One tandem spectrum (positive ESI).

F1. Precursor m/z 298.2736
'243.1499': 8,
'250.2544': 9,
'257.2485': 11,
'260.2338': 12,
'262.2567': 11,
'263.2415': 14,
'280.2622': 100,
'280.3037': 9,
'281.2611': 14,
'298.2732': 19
The ion is C18H36NO2+. Eluted at 4.9 min.

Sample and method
Organism or sample type: Homo sapiens
Mass spectrometer: maXis
Study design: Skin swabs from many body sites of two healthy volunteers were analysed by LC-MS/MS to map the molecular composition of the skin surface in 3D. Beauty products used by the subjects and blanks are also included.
Clinical group: healthy
Method: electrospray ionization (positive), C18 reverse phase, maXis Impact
Material: skin swab
Extract: ethanol-water (1:1)
Data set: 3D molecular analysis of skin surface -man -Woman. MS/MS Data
